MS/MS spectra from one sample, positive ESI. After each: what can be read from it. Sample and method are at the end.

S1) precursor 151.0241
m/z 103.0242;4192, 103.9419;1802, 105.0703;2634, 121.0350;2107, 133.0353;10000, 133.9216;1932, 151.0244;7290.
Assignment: No confident match or formula. tR 5.0 min.

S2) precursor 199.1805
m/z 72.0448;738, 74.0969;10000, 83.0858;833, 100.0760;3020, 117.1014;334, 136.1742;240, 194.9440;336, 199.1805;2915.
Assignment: Likely formula C11H22N2O ([M+H]+, ion C11H23N2O+). Confidence 0.96. tR 4.9 min.
Annotated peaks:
- 72.0448 C3H6NO+
- 74.0969 C4H12N+
- 83.0858 C6H11+
- 100.0760 C5H10NO+ (loss of C6H13N)
- 199.1805 C11H23N2O+ (precursor)
Ranked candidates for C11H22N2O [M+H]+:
- 3-cyclohexyl-1,1-diethylurea, CCN(CC)C(=O)NC1CCCCC1, p=0.20
- none of these, p=0.80

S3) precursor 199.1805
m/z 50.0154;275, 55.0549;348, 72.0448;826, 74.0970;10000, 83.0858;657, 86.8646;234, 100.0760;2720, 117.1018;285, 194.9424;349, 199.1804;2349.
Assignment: Likely formula C11H22N2O ([M+H]+, ion C11H23N2O+). Confidence 0.96. tR 5.1 min.
Annotated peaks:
- 72.0448 C3H6NO+
- 74.0970 C4H12N+
- 83.0858 C6H11+
- 100.0760 C5H10NO+ (loss of C6H13N)
- 199.1804 C11H23N2O+ (precursor)
Ranked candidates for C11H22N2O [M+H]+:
- 3-cyclohexyl-1,1-diethylurea, CCN(CC)C(=O)NC1CCCCC1, p=0.20
- none of these, p=0.80

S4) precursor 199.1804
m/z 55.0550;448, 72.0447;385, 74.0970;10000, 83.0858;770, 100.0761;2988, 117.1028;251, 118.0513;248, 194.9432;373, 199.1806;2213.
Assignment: Likely formula C11H22N2O ([M+H]+, ion C11H23N2O+). Confidence 0.96. tR 5.0 min.
Annotated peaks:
- 55.0550 C4H7+
- 74.0970 C4H12N+
- 83.0858 C6H11+
- 100.0761 C5H10NO+ (loss of C6H13N)
- 199.1806 C11H23N2O+ (precursor)
Ranked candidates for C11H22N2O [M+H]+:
- 3-cyclohexyl-1,1-diethylurea, CCN(CC)C(=O)NC1CCCCC1, p=0.20
- none of these, p=0.80

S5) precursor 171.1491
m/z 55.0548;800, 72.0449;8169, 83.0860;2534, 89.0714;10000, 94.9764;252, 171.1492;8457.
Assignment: Likely formula C9H18N2O ([M+H]+, ion C9H19N2O+). Confidence 0.91. tR 4.9 min.
Annotated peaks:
- 55.0548 C4H7+
- 72.0449 C3H6NO+ (loss of C6H13N)
- 83.0860 C6H11+ (loss of C3H8N2O)
- 89.0714 C3H9N2O+ (loss of C6H10)
- 171.1492 C9H19N2O+ (precursor)
Ranked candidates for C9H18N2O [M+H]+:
- 3-Cyclohexyl-1,1-dimethylurea, CN(C)C(=O)NC1CCCCC1, p=0.28
- none of these, p=0.72

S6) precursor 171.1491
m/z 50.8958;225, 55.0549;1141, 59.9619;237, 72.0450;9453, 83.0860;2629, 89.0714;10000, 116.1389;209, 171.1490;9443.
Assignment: Likely formula C9H18N2O ([M+H]+, ion C9H19N2O+). Confidence 0.90. tR 5.0 min.
Annotated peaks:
- 55.0549 C4H7+
- 72.0450 C3H6NO+ (loss of C6H13N)
- 83.0860 C6H11+ (loss of C3H8N2O)
- 89.0714 C3H9N2O+ (loss of C6H10)
- 171.1490 C9H19N2O+ (precursor)
Ranked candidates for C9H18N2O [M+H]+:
- 3-Cyclohexyl-1,1-dimethylurea, CN(C)C(=O)NC1CCCCC1, p=0.28
- none of these, p=0.72

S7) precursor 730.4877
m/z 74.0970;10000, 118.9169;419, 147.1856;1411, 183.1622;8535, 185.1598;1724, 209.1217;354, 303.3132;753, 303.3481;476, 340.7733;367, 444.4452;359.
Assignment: Not annotated. tR 4.9 min.

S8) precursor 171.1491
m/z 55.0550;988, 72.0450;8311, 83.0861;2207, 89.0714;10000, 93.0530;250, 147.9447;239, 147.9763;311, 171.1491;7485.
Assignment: Likely formula C9H18N2O ([M+H]+, ion C9H19N2O+). Confidence 0.90. tR 5.1 min.
Annotated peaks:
- 55.0550 C4H7+
- 72.0450 C3H6NO+ (loss of C6H13N)
- 83.0861 C6H11+ (loss of C3H8N2O)
- 89.0714 C3H9N2O+ (loss of C6H10)
- 171.1491 C9H19N2O+ (precursor)
Ranked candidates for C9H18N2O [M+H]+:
- 3-Cyclohexyl-1,1-dimethylurea, CN(C)C(=O)NC1CCCCC1, p=0.28
- none of these, p=0.72

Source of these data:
MS platform: Q Exactive HF
Study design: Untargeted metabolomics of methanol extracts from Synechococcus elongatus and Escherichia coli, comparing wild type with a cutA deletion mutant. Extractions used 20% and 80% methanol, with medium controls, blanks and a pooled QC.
Run type: blank
Study: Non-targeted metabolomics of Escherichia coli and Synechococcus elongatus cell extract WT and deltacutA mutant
